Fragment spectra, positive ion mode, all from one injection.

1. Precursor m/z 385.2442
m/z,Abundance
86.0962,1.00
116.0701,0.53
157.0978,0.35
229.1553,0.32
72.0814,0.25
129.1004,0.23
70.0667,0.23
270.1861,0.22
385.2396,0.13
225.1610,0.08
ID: Ion C18H33N4O5+, likely [M+H]+ of C18H32N4O5; structure open. (p = 0.98). RT 608 s.
Assigned peaks: m/z 72.0814 C4H10N+; m/z 86.0962 C5H12N+; m/z 116.0701 C5H10NO2+; m/z 157.0978 C7H13N2O2+; m/z 225.1610 C12H21N2O2+ (C6H12N2O3 lost); m/z 229.1553 C11H21N2O3+ (C7H12N2O2 lost); m/z 270.1861 C16H22N4+•

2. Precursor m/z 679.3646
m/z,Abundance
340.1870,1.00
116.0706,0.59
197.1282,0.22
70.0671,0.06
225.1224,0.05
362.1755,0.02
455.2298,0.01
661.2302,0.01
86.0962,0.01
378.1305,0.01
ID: Composition C32H51N6O10+; not identified further. Class: Polypeptides. (p = 0.97). RT 632 s.
Assigned peaks: m/z 116.0706 C5H10NO2+; m/z 197.1282 C10H17N2O2+; m/z 340.1870 C16H26N3O5+

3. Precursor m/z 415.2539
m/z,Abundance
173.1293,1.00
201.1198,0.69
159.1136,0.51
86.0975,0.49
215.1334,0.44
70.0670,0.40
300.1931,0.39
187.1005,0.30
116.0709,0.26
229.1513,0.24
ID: Ion C19H35N4O6+, likely [M+H]+ of C19H34N4O6; structure open. (p = 0.96). RT 584 s.
Assigned peaks: m/z 86.0975 C5H12N+; m/z 116.0709 C5H10NO2+; m/z 159.1136 C7H15N2O2+; m/z 173.1293 C8H17N2O2+; m/z 187.1005 C12H13NO+•; m/z 300.1931 C14H26N3O4+ (C5H9NO2 lost)

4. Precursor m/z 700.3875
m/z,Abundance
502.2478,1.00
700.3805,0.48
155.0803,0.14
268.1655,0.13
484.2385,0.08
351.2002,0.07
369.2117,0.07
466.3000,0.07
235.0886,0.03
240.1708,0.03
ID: Ion C31H54N7O11+, likely [M+H]+ of C31H53N7O11; structure open. Class: Carboxylic acids and derivatives. (p = 0.98). RT 602 s.
Assigned peaks: m/z 155.0803 C5H9N5O+•; m/z 268.1655 C13H22N3O3+; m/z 502.2478 C16H36N7O11+ (C15H18 lost); m/z 700.3805 C31H54N7O11+ precursor

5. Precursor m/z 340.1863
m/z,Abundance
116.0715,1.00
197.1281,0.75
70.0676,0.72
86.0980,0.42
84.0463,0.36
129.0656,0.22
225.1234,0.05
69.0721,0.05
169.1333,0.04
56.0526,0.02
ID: Ion C16H26N3O5+, likely [M+H]+ of C16H25N3O5; structure open. (p = 0.93). RT 595 s.
Ranked candidates for C16H25N3O5 [M+H]+: CCC(C)C(NC(=O)C1CCC(=O)N1)C(=O)N1CCCC1C(=O)O, p=52%; CC(C)CC(NC(=O)C1CCC(=O)N1)C(=O)N1CCCC1C(=O)O, p=11%; none of these, p=37%
Assigned peaks: m/z 116.0715 C5H10NO2+; m/z 129.0656 C5H9N2O2+; m/z 197.1281 C10H17N2O2+ (C6H9NO3 lost); m/z 225.1234 C11H17N2O3+ (C5H9NO2 lost)

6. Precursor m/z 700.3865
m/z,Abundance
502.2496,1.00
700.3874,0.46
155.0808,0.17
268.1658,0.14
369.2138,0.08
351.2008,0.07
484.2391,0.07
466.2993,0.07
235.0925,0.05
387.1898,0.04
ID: Ion C31H54N7O11+, likely [M+H]+ of C31H53N7O11; structure open. Class: Carboxylic acids and derivatives. (p = 0.98). RT 600 s.
Assigned peaks: m/z 235.0925 C8H15N2O6+; m/z 268.1658 C13H22N3O3+; m/z 700.3874 C31H54N7O11+ precursor

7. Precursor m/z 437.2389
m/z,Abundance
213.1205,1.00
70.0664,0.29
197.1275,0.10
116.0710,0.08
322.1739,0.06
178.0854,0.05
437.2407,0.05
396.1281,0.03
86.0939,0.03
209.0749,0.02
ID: Ion C21H33N4O6+, likely [M+H]+ of C21H32N4O6; structure open. Class: Polypeptides. (p = 0.97). RT 624 s.
Ranked candidates for C21H32N4O6 [M+H]+: CCC(C)C(NC(=O)C1CCC(=O)N1)C(=O)N1CCCC1C(=O)N1CCCC1C(=O)O (in silico), p=7%; CC(C)CC(NC(=O)C1CCC(=O)N1)C(=O)N1CCCC1C(=O)N1CCCC1C(=O)O (in silico), p=4%; none of these, p=89%
Assigned peaks: m/z 70.0664 C4H8N+; m/z 116.0710 C5H10NO2+; m/z 197.1275 C10H17N2O2+; m/z 213.1205 C5H17N4O5+; m/z 437.2407 C21H33N4O6+ precursor

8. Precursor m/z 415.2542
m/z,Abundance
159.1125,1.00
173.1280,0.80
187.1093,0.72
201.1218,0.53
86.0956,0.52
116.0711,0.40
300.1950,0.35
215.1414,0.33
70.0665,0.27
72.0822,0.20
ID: Ion C19H35N4O6+, likely [M+H]+ of C19H34N4O6; structure open. (p = 0.96). RT 585 s.
Assigned peaks: m/z 86.0956 C5H12N+; m/z 116.0711 C5H10NO2+; m/z 159.1125 C7H15N2O2+; m/z 173.1280 C8H17N2O2+; m/z 187.1093 C8H15N2O3+; m/z 215.1414 C13H17N3+•

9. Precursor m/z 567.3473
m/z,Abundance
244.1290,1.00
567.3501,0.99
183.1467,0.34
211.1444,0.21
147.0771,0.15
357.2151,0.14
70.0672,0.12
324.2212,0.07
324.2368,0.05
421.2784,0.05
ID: Ion C27H47N6O7+, likely [M+H]+ of C27H46N6O7; structure open. (p = 0.99). RT 621 s.
Ranked candidates for C27H46N6O7 [M+H]+: CCC(C)C(NC(=O)C1CCCN1)C(=O)NC(CC(C)C)C(=O)N1CCCC1C(=O)NC(CCC(N)=O)C(=O)O (in silico), p=9%; CC(C)CC(N)C(=O)N1CCCC1C(=O)NC(CC(C)C)C(=O)N1CCCC1C(=O)NC(CCC(N)=O)C(=O)O (in silico), p=3%; none of these, p=88%
Assigned peaks: m/z 147.0771 C5H11N2O3+; m/z 211.1444 C11H19N2O2+; m/z 244.1290 C10H18N3O4+; m/z 357.2151 C16H29N4O5+; m/z 421.2784 C17H37N6O6+ (C10H10O lost); m/z 567.3501 C27H47N6O7+ precursor

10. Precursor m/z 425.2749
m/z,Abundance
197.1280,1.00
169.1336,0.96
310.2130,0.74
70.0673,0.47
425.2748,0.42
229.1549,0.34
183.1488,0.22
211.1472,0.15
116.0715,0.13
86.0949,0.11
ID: Ion C21H37N4O5+, likely [M+H]+ of C21H36N4O5; structure open. Class: Polypeptides. (p = 0.99). RT 641 s.
Assigned peaks: m/z 116.0715 C5H10NO2+; m/z 169.1336 C9H17N2O+; m/z 183.1488 C10H19N2O+; m/z 197.1280 C10H17N2O2+; m/z 211.1472 C16H19+; m/z 229.1549 C11H21N2O3+ (C10H16N2O2 lost); m/z 310.2130 C16H28N3O3+ (C5H9NO2 lost); m/z 425.2748 C21H37N4O5+ precursor

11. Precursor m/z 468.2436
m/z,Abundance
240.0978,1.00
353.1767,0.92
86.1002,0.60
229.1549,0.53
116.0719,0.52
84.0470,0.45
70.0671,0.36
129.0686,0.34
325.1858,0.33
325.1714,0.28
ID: Ion C21H34N5O7+, likely [M+H]+ of C21H33N5O7; structure open. Class: Polypeptides. (p = 0.93). RT 597 s.
Ranked candidates for C21H33N5O7 [M+H]+: CCC(C)C(NC(=O)C(CCC(N)=O)NC(=O)C1CCC(=O)N1)C(=O)N1CCCC1C(=O)O (in silico), p=19%; none of these, p=81%
Assigned peaks: m/z 116.0719 C5H10NO2+; m/z 229.1549 C11H21N2O3+; m/z 240.0978 C10H14N3O4+; m/z 325.1714 C11H25N4O7+ (C10H9N lost); m/z 325.1858 C15H25N4O4+ (C6H9NO3 lost)

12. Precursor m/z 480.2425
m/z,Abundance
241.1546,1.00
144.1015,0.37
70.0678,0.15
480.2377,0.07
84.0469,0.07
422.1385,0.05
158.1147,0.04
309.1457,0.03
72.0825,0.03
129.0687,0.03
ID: Ion C22H34N5O7+, likely [M+H]+ of C22H33N5O7; structure open. (p = 0.91). RT 573 s.
Assigned peaks: m/z 144.1015 C7H14NO2+; m/z 241.1546 C12H21N2O3+

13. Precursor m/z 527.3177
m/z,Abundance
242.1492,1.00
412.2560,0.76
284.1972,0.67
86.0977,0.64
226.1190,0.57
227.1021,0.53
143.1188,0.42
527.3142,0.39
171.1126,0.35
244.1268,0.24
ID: Ion C24H43N6O7+, likely [M+H]+ of C24H42N6O7; structure open. Class: Carboxylic acids and derivatives. (p = 1.00). RT 591 s.
Assigned peaks: m/z 86.0977 C5H12N+; m/z 143.1188 C7H15N2O+; m/z 171.1126 C8H15N2O2+; m/z 226.1190 C10H16N3O3+; m/z 227.1021 C10H15N2O4+; m/z 244.1268 C5H18N5O6+; m/z 284.1972 C14H26N3O3+; m/z 412.2560 C19H34N5O5+ (C5H9NO2 lost); m/z 527.3142 C24H43N6O7+ precursor

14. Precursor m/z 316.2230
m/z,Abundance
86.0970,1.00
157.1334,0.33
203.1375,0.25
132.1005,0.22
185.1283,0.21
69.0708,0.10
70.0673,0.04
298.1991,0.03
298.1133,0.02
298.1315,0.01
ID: Ion C15H30N3O4+, likely [M+H]+ of C15H29N3O4; structure open. (p = 0.99). RT 627 s.
Ranked candidates for C15H29N3O4 [M+H]+: Leu-Ala-Leu, CC(C)CC(N)C(=O)NC(C)C(=O)NC(CC(C)C)C(=O)O, p=13%; none of these, p=87%
Assigned peaks: m/z 69.0708 C5H9+; m/z 86.0970 C5H12N+; m/z 157.1334 C8H17N2O+ (C7H13NO3 lost); m/z 185.1283 C9H17N2O2+ (C6H13NO2 lost)

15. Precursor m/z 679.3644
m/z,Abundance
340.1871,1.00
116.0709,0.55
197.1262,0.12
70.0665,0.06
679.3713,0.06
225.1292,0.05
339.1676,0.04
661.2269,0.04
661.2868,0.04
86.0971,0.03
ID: Composition C32H51N6O10+; not identified further. (p = 0.97). RT 638 s.
Assigned peaks: m/z 116.0709 C5H10NO2+; m/z 197.1262 C8H15N5O+•; m/z 225.1292 C16H17O+; m/z 340.1871 C16H26N3O5+; m/z 679.3713 C32H51N6O10+ precursor

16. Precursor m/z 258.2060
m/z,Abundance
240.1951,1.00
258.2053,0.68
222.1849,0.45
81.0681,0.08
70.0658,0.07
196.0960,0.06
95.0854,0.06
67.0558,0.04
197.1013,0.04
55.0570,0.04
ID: Ion C14H28NO3+, likely [M+H]+ of C14H27NO3; structure open. (p = 0.91). RT 595 s.
Ranked candidates for C14H27NO3 [M+H]+: CC1NC(CCCCCCCC(=O)O)CCC1O, p=21%; none of these, p=79%
Assigned peaks: m/z 70.0658 C4H8N+ (C10H20O3 lost); m/z 95.0854 C7H11+ (C7H17NO3 lost); m/z 222.1849 C14H24NO+ (2 H2O lost); m/z 240.1951 C14H26NO2+ (H2O lost); m/z 258.2053 C14H28NO3+ precursor

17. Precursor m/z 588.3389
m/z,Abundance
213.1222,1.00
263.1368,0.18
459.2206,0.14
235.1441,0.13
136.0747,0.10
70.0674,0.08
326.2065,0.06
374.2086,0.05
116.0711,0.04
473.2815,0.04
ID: Ion C30H46N5O7+, likely [M+H]+ of C30H45N5O7; structure open. Class: Polypeptides. (p = 0.97). RT 578 s.
Ranked candidates for C30H45N5O7 [M+H]+: CCC(C)C(NC(=O)C(NC(=O)C(N)Cc1ccc(O)cc1)C(C)C)C(=O)N1CCCC1C(=O)N1CCCC1C(=O)O (in silico), p=14%; CC(C)CC(NC(=O)C(NC(=O)C(N)Cc1ccc(O)cc1)C(C)C)C(=O)N1CCCC1C(=O)N1CCCC1C(=O)O (in silico), p=7%; none of these, p=79%
Assigned peaks: m/z 116.0711 C5H10NO2+; m/z 136.0747 C6H8N4+•; m/z 213.1222 C8H15N5O2+•; m/z 235.1441 C13H19N2O2+; m/z 326.2065 C16H28N3O4+; m/z 374.2086 C20H28N3O4+

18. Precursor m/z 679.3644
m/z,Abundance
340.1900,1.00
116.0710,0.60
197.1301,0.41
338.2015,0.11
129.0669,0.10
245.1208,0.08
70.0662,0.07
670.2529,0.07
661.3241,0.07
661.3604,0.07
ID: Composition C32H51N6O10+; not identified further. (p = 0.97). RT 599 s.
Ranked candidates for C16H25N3O5 [2M+H]+: CCC(C)C(NC(=O)C1CCC(=O)N1)C(=O)N1CCCC1C(=O)O, p=30%; CC(C)CC(NC(=O)C1CCC(=O)N1)C(=O)N1CCCC1C(=O)O, p=10%; none of these, p=60%
Assigned peaks: m/z 70.0662 C4H8N+; m/z 116.0710 C5H10NO2+; m/z 129.0669 C5H9N2O2+; m/z 197.1301 C10H17N2O2+; m/z 661.3604 C32H49N6O9+ (H2O lost)

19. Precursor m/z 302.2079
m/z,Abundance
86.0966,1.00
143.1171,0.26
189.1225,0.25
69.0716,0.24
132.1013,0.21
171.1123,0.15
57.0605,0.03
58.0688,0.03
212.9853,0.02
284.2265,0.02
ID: Ion C14H28N3O4+, likely [M+H]+ of C14H27N3O4; structure open. (p = 0.97). RT 603 s.
Assigned peaks: m/z 86.0966 C5H12N+; m/z 132.1013 C6H14NO2+ (C8H14N2O2 lost); m/z 143.1171 C7H15N2O+ (C7H13NO3 lost); m/z 171.1123 C8H15N2O2+ (C6H13NO2 lost); m/z 189.1225 C8H17N2O3+ (C6H11NO lost)

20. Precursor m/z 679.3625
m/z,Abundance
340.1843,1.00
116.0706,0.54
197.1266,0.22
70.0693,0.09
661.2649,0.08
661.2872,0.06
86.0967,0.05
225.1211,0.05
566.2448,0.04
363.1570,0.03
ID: Composition C32H51N6O10+; not identified further. (p = 0.97). RT 596 s.
Assigned peaks: m/z 86.0967 C5H12N+; m/z 116.0706 C5H10NO2+; m/z 197.1266 C8H15N5O+•; m/z 340.1843 C11H26N5O7+

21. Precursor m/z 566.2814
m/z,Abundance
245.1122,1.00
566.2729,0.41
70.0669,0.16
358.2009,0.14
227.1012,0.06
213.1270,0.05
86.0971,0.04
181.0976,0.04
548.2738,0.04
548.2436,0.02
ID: Level 4: C29H37FN7O2P | [M+H]+. RT 576 s.
Assigned peaks: m/z 245.1122 C12H19FO2P+

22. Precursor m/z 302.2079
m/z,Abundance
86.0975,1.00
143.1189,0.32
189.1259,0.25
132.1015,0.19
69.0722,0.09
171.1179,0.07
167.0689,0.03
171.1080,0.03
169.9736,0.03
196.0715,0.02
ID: Ion C14H28N3O4+, likely [M+H]+ of C14H27N3O4; structure open. (p = 0.96). RT 606 s.
Assigned peaks: m/z 86.0975 C5H12N+; m/z 132.1015 C6H14NO2+ (C8H14N2O2 lost); m/z 143.1189 C7H15N2O+ (C7H13NO3 lost); m/z 171.1179 C13H15+ (CH13N3O4 lost); m/z 189.1259 C11H15N3+•

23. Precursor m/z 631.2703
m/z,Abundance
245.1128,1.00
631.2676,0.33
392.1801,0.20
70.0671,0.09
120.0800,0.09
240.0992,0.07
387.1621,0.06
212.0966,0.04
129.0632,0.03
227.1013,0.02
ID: Ion C29H39N6O10+, likely [M+H]+ of C29H38N6O10; structure open. Class: Polypeptides. (p = 0.99). RT 600 s.
Ranked candidates for C29H38N6O10 [M+H]+: NC(=O)CCC(NC(=O)C1CCC(=O)N1)C(=O)NC(Cc1ccccc1)C(=O)N1CCCC1C(=O)NC(CCC(=O)O)C(=O)O (in silico), p=21%; none of these, p=79%
Assigned peaks: m/z 120.0800 C8H10N+; m/z 240.0992 C10H14N3O4+; m/z 245.1128 C10H17N2O5+; m/z 631.2676 C29H39N6O10+ precursor

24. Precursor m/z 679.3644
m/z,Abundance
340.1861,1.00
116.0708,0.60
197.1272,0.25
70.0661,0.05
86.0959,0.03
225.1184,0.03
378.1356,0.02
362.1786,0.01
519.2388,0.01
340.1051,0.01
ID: Composition C32H51N6O10+; not identified further. Class: Polypeptides. (p = 0.97). RT 635 s.
Assigned peaks: m/z 70.0661 C4H8N+; m/z 116.0708 C5H10NO2+; m/z 197.1272 C8H15N5O+•; m/z 340.1861 C16H26N3O5+

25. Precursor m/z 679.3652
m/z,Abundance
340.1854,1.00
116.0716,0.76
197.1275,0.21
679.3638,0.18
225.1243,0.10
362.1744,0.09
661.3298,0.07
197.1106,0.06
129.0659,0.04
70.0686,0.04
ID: Composition C32H51N6O10+; not identified further. (p = 0.97). RT 597 s.
Assigned peaks: m/z 116.0716 C5H10NO2+; m/z 129.0659 C5H9N2O2+; m/z 225.1243 C11H17N2O3+; m/z 679.3638 C32H51N6O10+ precursor

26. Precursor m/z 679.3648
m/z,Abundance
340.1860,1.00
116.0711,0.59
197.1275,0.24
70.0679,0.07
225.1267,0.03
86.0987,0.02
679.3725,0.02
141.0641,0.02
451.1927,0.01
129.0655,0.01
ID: Composition C32H51N6O10+; not identified further. Class: Polypeptides. (p = 0.97). RT 633 s.
Assigned peaks: m/z 116.0711 C5H10NO2+; m/z 679.3725 C32H51N6O10+ precursor

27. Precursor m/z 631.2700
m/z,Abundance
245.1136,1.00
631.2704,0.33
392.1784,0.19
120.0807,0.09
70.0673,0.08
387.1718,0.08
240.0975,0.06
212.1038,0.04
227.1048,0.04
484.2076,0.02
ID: Ion C29H39N6O10+, likely [M+H]+ of C29H38N6O10; structure open. Class: Polypeptides. (p = 0.99). RT 596 s.
Ranked candidates for C29H38N6O10 [M+H]+: NC(=O)CCC(NC(=O)C1CCC(=O)N1)C(=O)NC(Cc1ccccc1)C(=O)N1CCCC1C(=O)NC(CCC(=O)O)C(=O)O (in silico), p=21%; none of these, p=79%
Assigned peaks: m/z 120.0807 C8H10N+; m/z 212.1038 C9H14N3O3+; m/z 240.0975 C10H14N3O4+; m/z 631.2704 C29H39N6O10+ precursor

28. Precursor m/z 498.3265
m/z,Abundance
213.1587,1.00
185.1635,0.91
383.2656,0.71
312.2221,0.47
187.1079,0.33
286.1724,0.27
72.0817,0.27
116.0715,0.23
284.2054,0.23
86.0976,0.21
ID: Ion C24H44N5O6+, likely [M+H]+ of C24H43N5O6; structure open. Class: Polypeptides. (p = 0.98). RT 586 s.
Assigned peaks: m/z 72.0817 C4H10N+; m/z 86.0976 C5H12N+; m/z 116.0715 C5H10NO2+; m/z 187.1079 C8H15N2O3+; m/z 286.1724 C8H24N5O6+; m/z 383.2656 C19H35N4O4+ (C5H9NO2 lost)

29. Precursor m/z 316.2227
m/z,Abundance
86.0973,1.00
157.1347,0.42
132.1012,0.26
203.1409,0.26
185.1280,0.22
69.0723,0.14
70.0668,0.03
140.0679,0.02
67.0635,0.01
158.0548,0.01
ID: Ion C15H30N3O4+, likely [M+H]+ of C15H29N3O4; structure open. (p = 1.00). RT 626 s.
Ranked candidates for C15H29N3O4 [M+H]+: Leu-Ala-Leu, CC(C)CC(N)C(=O)NC(C)C(=O)NC(CC(C)C)C(=O)O, p=13%; none of these, p=87%
Assigned peaks: m/z 86.0973 C5H12N+; m/z 132.1012 C6H14NO2+ (C9H16N2O2 lost); m/z 157.1347 C8H17N2O+ (C7H13NO3 lost); m/z 185.1280 C9H17N2O2+ (C6H13NO2 lost); m/z 203.1409 C12H17N3+•

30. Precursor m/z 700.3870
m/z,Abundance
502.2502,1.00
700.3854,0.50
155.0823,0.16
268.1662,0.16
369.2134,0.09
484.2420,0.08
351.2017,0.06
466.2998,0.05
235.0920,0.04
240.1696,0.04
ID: Ion C31H54N7O11+, likely [M+H]+ of C31H53N7O11; structure open. Class: Carboxylic acids and derivatives. (p = 0.98). RT 601 s.
Assigned peaks: m/z 155.0823 C7H11N2O2+; m/z 235.0920 C8H15N2O6+; m/z 268.1662 C13H22N3O3+; m/z 484.2420 C21H34N5O8+; m/z 700.3854 C31H54N7O11+ precursor

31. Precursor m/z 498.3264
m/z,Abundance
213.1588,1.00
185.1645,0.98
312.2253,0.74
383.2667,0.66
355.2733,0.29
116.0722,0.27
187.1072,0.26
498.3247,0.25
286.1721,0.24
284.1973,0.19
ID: Ion C24H44N5O6+, likely [M+H]+ of C24H43N5O6; structure open. Class: Polypeptides. (p = 1.00). RT 583 s.
Assigned peaks: m/z 185.1645 C10H21N2O+; m/z 187.1072 C8H15N2O3+; m/z 284.1973 C14H26N3O3+; m/z 286.1721 C8H24N5O6+; m/z 312.2253 C11H30N5O5+ (C13H14O lost); m/z 383.2667 C19H35N4O4+ (C5H9NO2 lost); m/z 498.3247 C24H44N5O6+ precursor

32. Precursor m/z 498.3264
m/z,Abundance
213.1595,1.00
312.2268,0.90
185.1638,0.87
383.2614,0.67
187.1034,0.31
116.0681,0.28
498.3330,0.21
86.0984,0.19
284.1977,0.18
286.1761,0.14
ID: Ion C24H44N5O6+, likely [M+H]+ of C24H43N5O6; structure open. Class: Polypeptides. (p = 1.00). RT 584 s.
Assigned peaks: m/z 213.1595 C11H21N2O2+; m/z 284.1977 C14H26N3O3+; m/z 286.1761 C13H24N3O4+; m/z 498.3330 C24H44N5O6+ precursor

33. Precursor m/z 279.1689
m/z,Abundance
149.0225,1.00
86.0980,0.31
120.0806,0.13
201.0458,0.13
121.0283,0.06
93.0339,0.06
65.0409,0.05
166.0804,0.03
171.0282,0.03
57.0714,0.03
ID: Ion C15H23N2O3+, likely [M+H]+ of C15H22N2O3; structure open. Class: Carboxylic acids and derivatives. (p = 0.99). RT 622 s.
Ranked candidates for C15H22N2O3 [M+H]+: H-Leu-Phe-OH, CC(C)CC(N)C(=O)NC(Cc1ccccc1)C(=O)O, p=5%; H-Phe-Leu-OH, CC(C)CC(NC(=O)C(N)Cc1ccccc1)C(=O)O, p=5%; none of these, p=90%
Assigned peaks: m/z 93.0339 C6H5O+ (C9H18N2O2 lost); m/z 120.0806 C8H10N+ (C7H13NO3 lost); m/z 121.0283 C7H5O2+ (C8H18N2O lost); m/z 149.0225 C8H5O3+ (C7H18N2 lost)

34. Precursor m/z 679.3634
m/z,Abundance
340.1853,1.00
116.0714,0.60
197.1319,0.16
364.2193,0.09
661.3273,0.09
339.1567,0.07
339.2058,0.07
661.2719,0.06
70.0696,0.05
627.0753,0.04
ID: Composition C32H51N6O10+; not identified further. (p = 0.97). RT 598 s.
Assigned peaks: m/z 116.0714 C5H10NO2+; m/z 197.1319 C15H17+; m/z 364.2193 C14H30N5O6+

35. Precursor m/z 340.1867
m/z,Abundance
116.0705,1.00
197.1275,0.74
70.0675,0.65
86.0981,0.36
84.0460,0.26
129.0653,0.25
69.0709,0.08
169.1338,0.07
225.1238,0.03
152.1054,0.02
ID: Ion C16H26N3O5+, likely [M+H]+ of C16H25N3O5; structure open. (p = 0.93). RT 600 s.
Ranked candidates for C16H25N3O5 [M+H]+: CCC(C)C(NC(=O)C1CCC(=O)N1)C(=O)N1CCCC1C(=O)O, p=52%; CC(C)CC(NC(=O)C1CCC(=O)N1)C(=O)N1CCCC1C(=O)O, p=11%; none of these, p=37%
Assigned peaks: m/z 69.0709 C5H9+; m/z 116.0705 C5H10NO2+; m/z 129.0653 C5H9N2O2+; m/z 169.1338 C9H17N2O+ (C7H9NO4 lost); m/z 197.1275 C10H17N2O2+ (C6H9NO3 lost)

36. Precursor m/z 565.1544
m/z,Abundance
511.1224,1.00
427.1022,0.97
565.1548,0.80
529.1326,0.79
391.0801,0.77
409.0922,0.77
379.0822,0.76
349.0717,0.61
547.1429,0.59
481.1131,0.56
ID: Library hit: Isoschaftoside; C26H28O14; [M+H]+; O=c1cc(-c2ccc(O)cc2)oc2c(C3OC(CO)C(O)C(O)C3O)c(O)c(C3OCC(O)C(O)C3O)c(O)c12. The isomer Schaftoside (O=c1cc(-c2ccc(O)cc2)oc2c(C3OCC(O)C(O)C3O)c(O)c(C3OC(CO)C(O)C(O)C3O)c(O)c12) fits about as well. Belongs to Phenylpropanoids and polyketides > Flavonoids. RT 568 s.
Assigned peaks: m/z 427.1022 C22H19O9+ (C4H10O5 lost); m/z 481.1131 C25H21O10+ (CH8O4 lost); m/z 511.1224 C26H23O11+ (3 H2O lost); m/z 529.1326 C26H25O12+ (2 H2O lost); m/z 547.1429 C26H27O13+ (H2O lost); m/z 565.1548 C26H29O14+ precursor

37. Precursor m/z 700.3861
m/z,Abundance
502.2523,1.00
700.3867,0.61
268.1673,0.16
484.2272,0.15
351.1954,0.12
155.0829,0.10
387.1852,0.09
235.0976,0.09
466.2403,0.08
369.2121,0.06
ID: Ion C31H54N7O11+, likely [M+H]+ of C31H53N7O11; structure open. Class: Carboxylic acids and derivatives. (p = 0.96). RT 604 s.
Assigned peaks: m/z 155.0829 C7H11N2O2+; m/z 502.2523 C21H36N5O9+ (C10H18N2O2 lost); m/z 700.3867 C31H54N7O11+ precursor

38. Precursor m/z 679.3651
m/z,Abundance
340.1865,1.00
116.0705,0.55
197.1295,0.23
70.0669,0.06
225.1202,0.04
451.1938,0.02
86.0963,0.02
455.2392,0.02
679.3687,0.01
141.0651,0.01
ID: Composition C32H51N6O10+; not identified further. Class: Polypeptides. (p = 0.97). RT 634 s.
Assigned peaks: m/z 116.0705 C5H10NO2+; m/z 197.1295 C10H17N2O2+; m/z 225.1202 C6H17N4O5+; m/z 340.1865 C16H26N3O5+; m/z 679.3687 C32H51N6O10+ precursor

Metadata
Source given for the study: vinegar
MS platform: Agilent 5977B,  TripleTOF5600
Material: commercial vinegar
Study: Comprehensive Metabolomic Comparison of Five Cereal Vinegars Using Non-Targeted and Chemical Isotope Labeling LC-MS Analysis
